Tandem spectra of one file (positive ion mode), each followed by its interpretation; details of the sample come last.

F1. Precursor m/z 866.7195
> mz = 91.054; y = 27; label = C7H7+
> mz = 93.069; y = 26; label = C7H9+
> mz = 95.085; y = 49; label = C7H11+
> mz = 107.085; y = 26; label = C8H11+
> mz = 109.101; y = 35; label = C8H13+
> mz = 119.085; y = 34; label = C9H11+
> mz = 121.101; y = 49; label = C9H13+
> mz = 123.117; y = 25; label = C9H15+
> mz = 133.101; y = 33; label = C10H13+
> mz = 135.117; y = 37; label = C10H15+
> mz = 191.179; y = 28; label = C14H23+
> mz = 203.179; y = 39; label = C15H23+
> mz = 337.273; y = 93; label = C21H37O3+
> mz = 339.289; y = 29; label = C21H39O3+
> mz = 545.455; y = 100; label = C35H61O4+
> mz = 547.472; y = 26; label = C35H63O4+
> mz = 569.455; y = 30; label = C37H61O4+
> mz = 623.503; y = 38; label = C41H67O4+
Result: Level 3: TG 52:7 | C55H92O6 | [M+NH4]+. RT = 1574 s

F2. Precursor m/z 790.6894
> mz = 95.085; y = 32; label = C7H11+
> mz = 109.101; y = 24; label = C8H13+
> mz = 121.101; y = 21; label = C9H13+
> mz = 135.117; y = 16; label = C10H15+
> mz = 163.148; y = 27; label = C12H19+
> mz = 263.237; y = 15; label = C18H31O+
> mz = 313.273; y = 21; label = C19H37O3+
> mz = 337.273; y = 21; label = C21H37O3+
> mz = 491.409; y = 22; label = C31H55O4+
> mz = 493.424; y = 60; label = C31H57O4+
> mz = 495.440; y = 37; label = C31H59O4+
> mz = 517.424; y = 68; label = C33H57O4+
> mz = 519.440; y = 16; label = C33H59O4+
> mz = 545.455; y = 18; label = C35H61O4+
> mz = 547.471; y = 21; label = C35H63O4+
> mz = 573.486; y = 28; label = C37H65O4+
> mz = 575.502; y = 100; label = C37H67O4+
> mz = 576.505; y = 19
Result: Level 3: TG 46:3 | C49H88O6 | [M+NH4]+. RT = 1576 s

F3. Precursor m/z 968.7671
> mz = 91.054; y = 93; label = C7H7+
> mz = 93.070; y = 56; label = C7H9+
> mz = 95.085; y = 76; label = C7H11+
> mz = 105.070; y = 69; label = C8H9+
> mz = 107.085; y = 43; label = C8H11+
> mz = 109.101; y = 42; label = C8H13+
> mz = 117.070; y = 46; label = C9H9+
> mz = 119.085; y = 84; label = C9H11+
> mz = 121.101; y = 49; label = C9H13+
> mz = 131.085; y = 67; label = C10H11+
> mz = 133.101; y = 76; label = C10H13+
> mz = 145.101; y = 44; label = C11H13+
> mz = 147.117; y = 44; label = C11H15+
> mz = 203.179; y = 67; label = C15H23+
> mz = 337.273; y = 100; label = C21H37O3+
> mz = 623.503; y = 56; label = C41H67O4+
> mz = 647.503; y = 77; label = C43H67O4+
> mz = 648.507; y = 40
Result: [M+NH4]+ of TG 60:12, C63H98O6 (rule-based lipid annotation). RT = 1582 s

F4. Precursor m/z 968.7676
> mz = 91.054; y = 34; label = C7H7+
> mz = 93.069; y = 21; label = C7H9+
> mz = 95.085; y = 25; label = C7H11+
> mz = 105.069; y = 24; label = C8H9+
> mz = 107.085; y = 15; label = C8H11+
> mz = 109.101; y = 16; label = C8H13+
> mz = 117.070; y = 25; label = C9H9+
> mz = 119.085; y = 26; label = C9H11+
> mz = 129.070; y = 15; label = C10H9+
> mz = 131.085; y = 34; label = C10H11+
> mz = 133.101; y = 19; label = C10H13+
> mz = 143.085; y = 14; label = C11H11+
> mz = 145.101; y = 24; label = C11H13+
> mz = 159.116; y = 16; label = C12H15+
> mz = 171.116; y = 13; label = C13H15+
> mz = 313.273; y = 17; label = C19H37O3+
> mz = 623.502; y = 100; label = C41H67O4+
> mz = 695.502; y = 14; label = C47H67O4+
Result: Lipid: TG 60:12 (C63H98O6, [M+NH4]+). RT = 1600 s

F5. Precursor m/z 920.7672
> mz = 91.054; y = 20; label = C7H7+
> mz = 93.069; y = 14; label = C7H9+
> mz = 95.085; y = 33; label = C7H11+
> mz = 105.070; y = 19; label = C8H9+
> mz = 109.101; y = 22; label = C8H13+
> mz = 119.085; y = 22; label = C9H11+
> mz = 121.101; y = 19; label = C9H13+
> mz = 123.117; y = 14; label = C9H15+
> mz = 133.101; y = 25; label = C10H13+
> mz = 135.117; y = 15; label = C10H15+
> mz = 147.117; y = 16; label = C11H15+
> mz = 161.132; y = 14; label = C12H17+
> mz = 203.179; y = 30; label = C15H23+
> mz = 263.236; y = 23; label = C18H31O+
> mz = 269.226; y = 15; label = C20H29+
> mz = 337.273; y = 50; label = C21H37O3+
> mz = 599.502; y = 100; label = C39H67O4+
> mz = 623.502; y = 39; label = C41H67O4+
Result: [M+NH4]+ of TG 56:8, C59H98O6 (rule-based lipid annotation). RT = 1605 s

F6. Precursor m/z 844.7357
> mz = 95.085; y = 12; label = C7H11+
> mz = 97.101; y = 4
> mz = 109.101; y = 13; label = C8H13+
> mz = 121.101; y = 8; label = C9H13+
> mz = 123.117; y = 8; label = C9H15+
> mz = 135.117; y = 5; label = C10H15+
> mz = 137.132; y = 5; label = C10H17+
> mz = 149.132; y = 4; label = C11H17+
> mz = 161.131; y = 3
> mz = 163.148; y = 3
> mz = 211.205; y = 5; label = C14H27O+
> mz = 263.236; y = 15; label = C18H31O+
> mz = 337.271; y = 4
> mz = 545.455; y = 11; label = C35H61O4+
> mz = 547.471; y = 100; label = C35H63O4+
> mz = 573.488; y = 14
> mz = 599.503; y = 30; label = C39H67O4+
> mz = 601.518; y = 9; label = C39H69O4+
Result: triacylglycerol; TG 50:4; C53H94O6; [M+NH4]+. RT = 1606 s

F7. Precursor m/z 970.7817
> mz = 269.218; y = 3
> mz = 287.242; y = 2
> mz = 293.243; y = 2
> mz = 311.243; y = 4
> mz = 339.302; y = 19; label = C25H39+
> mz = 385.282; y = 1
> mz = 597.491; y = 1
> mz = 623.576; y = 8; label = C43H75O2+
> mz = 625.589; y = 100; label = C43H77O2+
> mz = 627.585; y = 6; label = C46H75+
> mz = 647.561; y = 3
> mz = 649.570; y = 81; label = C48H73+
> mz = 651.580; y = 4
> mz = 671.560; y = 14; label = C43H75O5+
> mz = 673.530; y = 2
> mz = 697.581; y = 3
> mz = 935.845; y = 4
> mz = 953.839; y = 54
Result: Best ion formula, uncertain: C63H104NO6+. RT = 1612 s

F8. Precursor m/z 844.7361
> mz = 95.085; y = 35; label = C7H11+
> mz = 109.101; y = 24; label = C8H13+
> mz = 119.085; y = 16; label = C9H11+
> mz = 121.101; y = 17; label = C9H13+
> mz = 123.117; y = 17; label = C9H15+
> mz = 133.101; y = 16; label = C10H13+
> mz = 203.179; y = 23; label = C15H23+
> mz = 239.237; y = 14; label = C16H31O+
> mz = 285.242; y = 23; label = C17H33O3+
> mz = 313.273; y = 31; label = C19H37O3+
> mz = 523.471; y = 100; label = C33H63O4+
> mz = 545.455; y = 29; label = C35H61O4+
> mz = 547.471; y = 15; label = C35H63O4+
> mz = 571.471; y = 51; label = C37H63O4+
> mz = 575.502; y = 14; label = C37H67O4+
> mz = 577.518; y = 54; label = C37H69O4+
> mz = 599.503; y = 17; label = C39H67O4+
> mz = 603.533; y = 18; label = C39H71O4+
Result: triacylglycerol; TG 50:4; C53H94O6; [M+NH4]+. RT = 1627 s

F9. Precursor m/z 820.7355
> mz = 95.085; y = 27; label = C7H11+
> mz = 97.101; y = 8; label = C7H13+
> mz = 109.101; y = 20; label = C8H13+
> mz = 121.101; y = 9; label = C9H13+
> mz = 123.116; y = 13; label = C9H15+
> mz = 135.116; y = 9; label = C10H15+
> mz = 137.132; y = 7; label = C10H17+
> mz = 211.205; y = 12; label = C14H27O+
> mz = 239.237; y = 10; label = C16H31O+
> mz = 263.236; y = 12; label = C18H31O+
> mz = 265.252; y = 9; label = C18H33O+
> mz = 521.455; y = 63; label = C33H61O4+
> mz = 523.471; y = 87; label = C33H63O4+
> mz = 547.471; y = 100; label = C35H63O4+
> mz = 549.486; y = 26; label = C35H65O4+
> mz = 575.502; y = 85; label = C37H67O4+
> mz = 577.517; y = 16; label = C37H69O4+
> mz = 603.533; y = 15; label = C39H71O4+
Result: triacylglycerol; TG 48:2; C51H94O6; [M+NH4]+. RT = 1634 s

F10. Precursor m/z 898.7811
> mz = 93.069; y = 5; label = C7H9+
> mz = 95.085; y = 20; label = C7H11+
> mz = 107.085; y = 5; label = C8H11+
> mz = 109.101; y = 12; label = C8H13+
> mz = 121.101; y = 10; label = C9H13+
> mz = 123.116; y = 7; label = C9H15+
> mz = 135.117; y = 9; label = C10H15+
> mz = 149.132; y = 5; label = C11H17+
> mz = 163.147; y = 4; label = C12H19+
> mz = 245.226; y = 4; label = C18H29+
> mz = 247.241; y = 4
> mz = 263.236; y = 17; label = C18H31O+
> mz = 265.252; y = 9; label = C18H33O+
> mz = 337.273; y = 5; label = C21H37O3+
> mz = 339.288; y = 6; label = C21H39O3+
> mz = 599.502; y = 62; label = C39H67O4+
> mz = 601.517; y = 100; label = C39H69O4+
> mz = 603.535; y = 5; label = C39H71O4+
Result: triacylglycerol; TG 54:5; C57H100O6; [M+NH4]+. RT = 1642 s

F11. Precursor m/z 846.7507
> mz = 95.085; y = 22; label = C7H11+
> mz = 97.101; y = 7; label = C7H13+
> mz = 109.101; y = 16; label = C8H13+
> mz = 121.101; y = 12; label = C9H13+
> mz = 123.116; y = 11; label = C9H15+
> mz = 135.117; y = 11; label = C10H15+
> mz = 149.132; y = 7; label = C11H17+
> mz = 239.236; y = 12; label = C16H31O+
> mz = 261.221; y = 10; label = C18H29O+
> mz = 263.236; y = 8; label = C18H31O+
> mz = 313.273; y = 7; label = C19H37O3+
> mz = 547.471; y = 29; label = C35H63O4+
> mz = 549.486; y = 58; label = C35H65O4+
> mz = 551.502; y = 40; label = C35H67O4+
> mz = 573.486; y = 100; label = C37H65O4+
> mz = 575.502; y = 35; label = C37H67O4+
> mz = 601.517; y = 18; label = C39H69O4+
> mz = 603.533; y = 7; label = C39H71O4+
Result: [M+NH4]+ of TG 50:3, C53H96O6 (rule-based lipid annotation). RT = 1643 s

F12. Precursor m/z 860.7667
> mz = 95.085; y = 25; label = C7H11+
> mz = 97.101; y = 7; label = C7H13+
> mz = 109.101; y = 19; label = C8H13+
> mz = 111.116; y = 4; label = C8H15+
> mz = 121.101; y = 11; label = C9H13+
> mz = 123.116; y = 11; label = C9H15+
> mz = 135.116; y = 12; label = C10H15+
> mz = 137.132; y = 8; label = C10H17+
> mz = 149.132; y = 8; label = C11H17+
> mz = 225.222; y = 6
> mz = 263.236; y = 14; label = C18H31O+
> mz = 265.251; y = 9; label = C18H33O+
> mz = 561.487; y = 78; label = C36H65O4+
> mz = 563.502; y = 100; label = C36H67O4+
> mz = 573.487; y = 6; label = C37H65O4+
> mz = 575.502; y = 30; label = C37H67O4+
> mz = 587.502; y = 26; label = C38H67O4+
> mz = 601.517; y = 72; label = C39H69O4+
Result: [M+NH4]+ of TG 51:3, C54H98O6 (rule-based lipid annotation). RT = 1650 s

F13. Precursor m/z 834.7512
> mz = 95.085; y = 25; label = C7H11+
> mz = 97.101; y = 6; label = C7H13+
> mz = 109.101; y = 18; label = C8H13+
> mz = 121.101; y = 7; label = C9H13+
> mz = 123.116; y = 13; label = C9H15+
> mz = 135.116; y = 5; label = C10H15+
> mz = 137.132; y = 8; label = C10H17+
> mz = 225.221; y = 10; label = C15H29O+
> mz = 239.236; y = 10; label = C16H31O+
> mz = 263.236; y = 12; label = C18H31O+
> mz = 535.470; y = 20; label = C34H63O4+
> mz = 537.486; y = 100; label = C34H65O4+
> mz = 547.471; y = 6; label = C35H63O4+
> mz = 549.486; y = 8; label = C35H65O4+
> mz = 561.486; y = 91; label = C36H65O4+
> mz = 563.502; y = 16; label = C36H67O4+
> mz = 575.501; y = 88; label = C37H67O4+
> mz = 589.518; y = 8; label = C38H69O4+
Result: Level 3: TG 49:2 | C52H96O6 | [M+NH4]+. RT = 1651 s

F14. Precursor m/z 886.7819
> mz = 95.085; y = 37; label = C7H11+
> mz = 97.101; y = 14; label = C7H13+
> mz = 109.101; y = 26; label = C8H13+
> mz = 121.101; y = 20; label = C9H13+
> mz = 123.117; y = 19; label = C9H15+
> mz = 135.117; y = 22; label = C10H15+
> mz = 149.132; y = 13; label = C11H17+
> mz = 251.236; y = 10; label = C17H31O+
> mz = 263.236; y = 19; label = C18H31O+
> mz = 265.252; y = 15; label = C18H33O+
> mz = 587.502; y = 64; label = C38H67O4+
> mz = 588.506; y = 37
> mz = 589.518; y = 100; label = C38H69O4+
> mz = 590.521; y = 58
> mz = 599.503; y = 32; label = C39H67O4+
> mz = 600.505; y = 20
> mz = 601.518; y = 51; label = C39H69O4+
> mz = 602.521; y = 33
Result: Lipid: TG 53:4 (C56H100O6, [M+NH4]+). RT = 1651 s

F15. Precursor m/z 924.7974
> mz = 95.085; y = 99; label = C7H11+
> mz = 109.101; y = 66; label = C8H13+
> mz = 121.101; y = 61; label = C9H13+
> mz = 131.085; y = 54; label = C10H11+
> mz = 135.116; y = 55; label = C10H15+
> mz = 265.252; y = 46; label = C18H33O+
> mz = 313.251; y = 68; label = C22H33O+
> mz = 339.288; y = 57; label = C21H39O3+
> mz = 575.500; y = 51; label = C37H67O4+
> mz = 576.506; y = 58
> mz = 577.517; y = 70; label = C37H69O4+
> mz = 578.521; y = 82
> mz = 603.533; y = 49; label = C39H71O4+
> mz = 604.536; y = 65
> mz = 625.518; y = 62; label = C41H69O4+
> mz = 626.521; y = 100
> mz = 651.532; y = 68; label = C43H71O4+
> mz = 652.536; y = 99
Result: Lipid: TG 56:6 (C59H102O6, [M+NH4]+). RT = 1654 s

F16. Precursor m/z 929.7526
> mz = 95.085; y = 2; label = C7H11+
> mz = 109.101; y = 1; label = C8H13+
> mz = 265.252; y = 2; label = C18H33O+
> mz = 327.229; y = 2; label = C20H32NaO2+
> mz = 339.289; y = 3; label = C21H39O3+
> mz = 577.518; y = 3; label = C37H69O4+
> mz = 599.500; y = 3
> mz = 603.534; y = 9; label = C39H71O4+
> mz = 604.537; y = 3
> mz = 625.517; y = 18
> mz = 626.521; y = 6
> mz = 647.500; y = 21
> mz = 648.504; y = 8
> mz = 649.515; y = 2
> mz = 651.534; y = 3; label = C43H71O4+
> mz = 673.516; y = 6; label = C43H70NaO4+
> mz = 674.520; y = 2
> mz = 929.755; y = 100; label = precursor
Result: Best ion formula, uncertain: C59H102NaO6+. RT = 1659 s

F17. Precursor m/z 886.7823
> mz = 93.069; y = 6; label = C7H9+
> mz = 95.085; y = 21; label = C7H11+
> mz = 97.101; y = 6; label = C7H13+
> mz = 109.101; y = 15; label = C8H13+
> mz = 121.101; y = 11; label = C9H13+
> mz = 123.116; y = 10; label = C9H15+
> mz = 135.117; y = 10; label = C10H15+
> mz = 137.132; y = 6; label = C10H17+
> mz = 149.132; y = 6; label = C11H17+
> mz = 245.226; y = 6; label = C18H29+
> mz = 263.236; y = 17; label = C18H31O+
> mz = 265.252; y = 5; label = C18H33O+
> mz = 587.502; y = 27; label = C38H67O4+
> mz = 589.518; y = 100; label = C38H69O4+
> mz = 591.534; y = 16; label = C38H71O4+
> mz = 599.502; y = 53; label = C39H67O4+
> mz = 601.517; y = 17; label = C39H69O4+
> mz = 606.617; y = 13; label = C40H80NO2+
Result: Lipid: TG 53:4 (C56H100O6, [M+NH4]+). Only the total of carbons and double bonds is known. RT = 1659 s

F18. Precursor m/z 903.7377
> mz = 95.085; y = 2; label = C7H11+
> mz = 109.101; y = 1; label = C8H13+
> mz = 203.179; y = 1; label = C15H23+
> mz = 265.252; y = 1; label = C18H33O+
> mz = 313.273; y = 3; label = C19H37O3+
> mz = 327.229; y = 3; label = C20H32NaO2+
> mz = 339.288; y = 3; label = C21H39O3+
> mz = 577.518; y = 13; label = C37H69O4+
> mz = 578.521; y = 4
> mz = 599.501; y = 17
> mz = 600.505; y = 4
> mz = 621.484; y = 13
> mz = 622.488; y = 4
> mz = 625.518; y = 6; label = C41H69O4+
> mz = 626.521; y = 2
> mz = 647.499; y = 16; label = C41H68NaO4+
> mz = 648.504; y = 5
> mz = 903.740; y = 100; label = precursor
Result: Likely formula C57H100O6 ([M+Na]+, ion C57H100NaO6+). RT = 1660 s

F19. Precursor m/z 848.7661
> mz = 95.085; y = 11; label = C7H11+
> mz = 97.101; y = 5; label = C7H13+
> mz = 109.101; y = 13; label = C8H13+
> mz = 120.993; y = 5
> mz = 121.101; y = 7; label = C9H13+
> mz = 123.116; y = 5; label = C9H15+
> mz = 135.117; y = 7; label = C10H15+
> mz = 265.250; y = 13
> mz = 395.465; y = 6
> mz = 434.040; y = 5
> mz = 524.412; y = 6
> mz = 536.086; y = 6
> mz = 549.485; y = 100; label = C35H65O4+
> mz = 549.931; y = 6
> mz = 575.500; y = 44; label = C37H67O4+
> mz = 577.516; y = 44; label = C37H69O4+
> mz = 603.536; y = 23
> mz = 844.764; y = 5
Result: Lipid: TG 50:2 (C53H98O6, [M+NH4]+). RT = 1661 s

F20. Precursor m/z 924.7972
> mz = 91.054; y = 19; label = C7H7+
> mz = 95.085; y = 24; label = C7H11+
> mz = 105.069; y = 17; label = C8H9+
> mz = 109.101; y = 16; label = C8H13+
> mz = 119.085; y = 21; label = C9H11+
> mz = 121.101; y = 17; label = C9H13+
> mz = 131.085; y = 14; label = C10H11+
> mz = 133.101; y = 21; label = C10H13+
> mz = 135.116; y = 13; label = C10H15+
> mz = 203.179; y = 35; label = C15H23+
> mz = 269.226; y = 16; label = C20H29+
> mz = 337.273; y = 18; label = C21H37O3+
> mz = 339.288; y = 24; label = C21H39O3+
> mz = 341.304; y = 19; label = C21H41O3+
> mz = 603.533; y = 100; label = C39H71O4+
> mz = 623.502; y = 13; label = C41H67O4+
> mz = 625.517; y = 22; label = C41H69O4+
> mz = 627.533; y = 14; label = C41H71O4+
Result: [M+NH4]+ of TG 56:6, C59H102O6 (rule-based lipid annotation). RT = 1662 s

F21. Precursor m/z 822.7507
> mz = 95.085; y = 15; label = C7H11+
> mz = 97.101; y = 6; label = C7H13+
> mz = 109.101; y = 12; label = C8H13+
> mz = 111.116; y = 4; label = C8H15+
> mz = 121.101; y = 5; label = C9H13+
> mz = 123.116; y = 7; label = C9H15+
> mz = 135.117; y = 5; label = C10H15+
> mz = 137.132; y = 5; label = C10H17+
> mz = 149.132; y = 3
> mz = 211.205; y = 9; label = C14H27O+
> mz = 239.237; y = 10; label = C16H31O+
> mz = 247.241; y = 3
> mz = 265.252; y = 10; label = C18H33O+
> mz = 521.454; y = 3
> mz = 523.471; y = 73; label = C33H63O4+
> mz = 549.486; y = 100; label = C35H65O4+
> mz = 551.502; y = 19; label = C35H67O4+
> mz = 577.517; y = 60; label = C37H69O4+
Result: [M+NH4]+ of TG 48:1, C51H96O6 (rule-based lipid annotation). RT = 1663 s

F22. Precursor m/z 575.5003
> mz = 93.069; y = 7; label = C7H9+
> mz = 95.085; y = 44; label = C7H11+
> mz = 97.101; y = 10; label = C7H13+
> mz = 107.085; y = 7; label = C8H11+
> mz = 109.101; y = 30; label = C8H13+
> mz = 121.101; y = 10; label = C9H13+
> mz = 123.117; y = 21; label = C9H15+
> mz = 133.101; y = 6; label = C10H13+
> mz = 135.117; y = 10; label = C10H15+
> mz = 137.132; y = 12; label = C10H17+
> mz = 149.132; y = 7; label = C11H17+
> mz = 161.132; y = 6; label = C12H17+
> mz = 163.148; y = 6; label = C12H19+
> mz = 175.148; y = 5; label = C13H19+
> mz = 239.237; y = 11; label = C16H31O+
> mz = 245.226; y = 7; label = C18H29+
> mz = 263.236; y = 21; label = C18H31O+
> mz = 575.502; y = 100; label = precursor
Result: Ion formula C37H67O4+; adduct and structure open. RT = 1665 s

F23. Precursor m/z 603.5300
> mz = 93.069; y = 12; label = C7H9+
> mz = 95.085; y = 51; label = C7H11+
> mz = 96.088; y = 7
> mz = 97.101; y = 22; label = C7H13+
> mz = 107.085; y = 12; label = C8H11+
> mz = 109.101; y = 37; label = C8H13+
> mz = 111.117; y = 11; label = C8H15+
> mz = 121.101; y = 32; label = C9H13+
> mz = 123.117; y = 20; label = C9H15+
> mz = 135.117; y = 30; label = C10H15+
> mz = 137.132; y = 10; label = C10H17+
> mz = 149.132; y = 17; label = C11H17+
> mz = 163.148; y = 8; label = C12H19+
> mz = 247.242; y = 12; label = C18H31+
> mz = 263.237; y = 11; label = C18H31O+
> mz = 264.240; y = 8
> mz = 265.252; y = 26; label = C18H33O+
> mz = 603.531; y = 100; label = precursor
Result: Ion formula C39H71O4+; adduct and structure open. RT = 1668 s

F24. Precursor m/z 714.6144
> mz = 109.100; y = 12; label = C8H13+
> mz = 132.142; y = 5
> mz = 135.117; y = 12; label = C10H15+
> mz = 147.117; y = 23; label = C11H15+
> mz = 149.132; y = 12; label = C11H17+
> mz = 158.208; y = 6
> mz = 161.132; y = 20; label = C12H17+
> mz = 171.885; y = 5
> mz = 175.147; y = 10; label = C13H19+
> mz = 179.940; y = 5
> mz = 192.849; y = 5
> mz = 215.176; y = 8
> mz = 243.209; y = 8
> mz = 369.351; y = 100; label = C27H45+
> mz = 375.853; y = 5
> mz = 378.932; y = 6
> mz = 477.158; y = 5
> mz = 589.868; y = 6
Result: Level 3: CE 22:6 | C49H76O2 | [M+NH4]+. RT = 1675 s

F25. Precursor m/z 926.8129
> mz = 95.085; y = 66; label = C7H11+
> mz = 109.101; y = 47; label = C8H13+
> mz = 121.101; y = 45; label = C9H13+
> mz = 123.117; y = 28; label = C9H15+
> mz = 133.101; y = 27; label = C10H13+
> mz = 135.117; y = 36; label = C10H15+
> mz = 203.179; y = 27; label = C15H23+
> mz = 265.252; y = 37; label = C18H33O+
> mz = 315.267; y = 50; label = C22H35O+
> mz = 577.518; y = 100; label = C37H69O4+
> mz = 578.521; y = 92
> mz = 603.533; y = 38; label = C39H71O4+
> mz = 604.537; y = 44
> mz = 627.533; y = 77; label = C41H71O4+
> mz = 628.537; y = 88
> mz = 630.553; y = 31
> mz = 653.549; y = 53; label = C43H73O4+
> mz = 654.552; y = 71
Result: [M+NH4]+ of TG 56:5, C59H104O6 (rule-based lipid annotation). RT = 1677 s

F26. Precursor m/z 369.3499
> mz = 95.085; y = 5; label = C7H11+
> mz = 109.101; y = 6; label = C8H13+
> mz = 135.117; y = 10; label = C10H15+
> mz = 147.117; y = 14; label = C11H15+
> mz = 149.132; y = 6; label = C11H17+
> mz = 161.132; y = 13; label = C12H17+
> mz = 163.148; y = 3; label = C12H19+
> mz = 175.148; y = 7; label = C13H19+ (loss of C14H26)
> mz = 189.163; y = 4; label = C14H21+ (loss of C13H24)
> mz = 203.179; y = 4; label = C15H23+ (loss of C12H22)
> mz = 215.179; y = 5; label = C16H23+ (loss of C11H22)
> mz = 233.226; y = 4; label = C17H29+ (loss of C10H16)
> mz = 243.210; y = 6; label = C18H27+ (loss of C9H18)
> mz = 257.225; y = 5; label = C19H29+ (loss of C8H16)
> mz = 259.241; y = 6; label = C19H31+ (loss of C8H14)
> mz = 273.257; y = 3; label = C20H33+ (loss of C7H12)
> mz = 287.273; y = 4; label = C21H35+ (loss of C6H10)
> mz = 369.351; y = 100; label = precursor
Result: Ion formula C27H45+; adduct and structure open. RT = 1683 s

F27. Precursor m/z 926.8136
> mz = 91.054; y = 27; label = C7H7+
> mz = 95.085; y = 56; label = C7H11+
> mz = 109.101; y = 35; label = C8H13+
> mz = 119.085; y = 39; label = C9H11+
> mz = 121.101; y = 35; label = C9H13+
> mz = 133.101; y = 40; label = C10H13+
> mz = 135.116; y = 27; label = C10H15+
> mz = 203.179; y = 65; label = C15H23+
> mz = 265.252; y = 25; label = C18H33O+
> mz = 269.225; y = 32; label = C20H29+
> mz = 287.236; y = 33; label = C20H31O+
> mz = 339.288; y = 46; label = C21H39O3+
> mz = 341.304; y = 46; label = C21H41O3+
> mz = 605.549; y = 83; label = C39H73O4+
> mz = 606.553; y = 100
> mz = 626.521; y = 30
> mz = 627.532; y = 25; label = C41H71O4+
> mz = 628.536; y = 31
Result: Level 3: TG 56:5 | C59H104O6 | [M+NH4]+. RT = 1685 s

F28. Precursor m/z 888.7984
> mz = 95.085; y = 26; label = C7H11+
> mz = 97.101; y = 12; label = C7H13+
> mz = 109.101; y = 19; label = C8H13+
> mz = 121.101; y = 13; label = C9H13+
> mz = 123.116; y = 13; label = C9H15+
> mz = 135.116; y = 13; label = C10H15+
> mz = 137.132; y = 8; label = C10H17+
> mz = 149.132; y = 8; label = C11H17+
> mz = 253.252; y = 7; label = C17H33O+
> mz = 263.236; y = 16; label = C18H31O+
> mz = 265.252; y = 16; label = C18H33O+
> mz = 339.289; y = 7; label = C21H39O3+
> mz = 575.502; y = 13; label = C37H67O4+
> mz = 589.518; y = 100; label = C38H69O4+
> mz = 591.534; y = 100; label = C38H71O4+
> mz = 601.517; y = 88; label = C39H69O4+
> mz = 603.533; y = 14; label = C39H71O4+
> mz = 615.533; y = 14; label = C40H71O4+
Result: Lipid: TG 53:3 (C56H102O6, [M+NH4]+). Only the total of carbons and double bonds is known. RT = 1686 s

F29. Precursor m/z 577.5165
> mz = 93.069; y = 8; label = C7H9+
> mz = 95.085; y = 67; label = C7H11+
> mz = 97.101; y = 27; label = C7H13+
> mz = 107.085; y = 8; label = C8H11+
> mz = 109.101; y = 48; label = C8H13+
> mz = 111.116; y = 14; label = C8H15+
> mz = 121.101; y = 27; label = C9H13+
> mz = 123.117; y = 25; label = C9H15+
> mz = 135.117; y = 29; label = C10H15+
> mz = 137.132; y = 12; label = C10H17+
> mz = 149.132; y = 15; label = C11H17+
> mz = 151.148; y = 8; label = C11H19+
> mz = 163.148; y = 5; label = C12H19+
> mz = 165.164; y = 7; label = C12H21+
> mz = 239.237; y = 17; label = C16H31O+
> mz = 247.242; y = 13; label = C18H31+
> mz = 265.252; y = 27; label = C18H33O+
> mz = 577.518; y = 100; label = precursor
Result: Ion formula C37H69O4+; adduct and structure open. RT = 1691 s

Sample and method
Organism or sample type: Homo sapiens
MS platform: LTQ Velos ETD
Sample: clinical group: reference population, no known metabolic disease; method: LC-MS/MS lipidomics positive mode; material: blood plasma
Dataset: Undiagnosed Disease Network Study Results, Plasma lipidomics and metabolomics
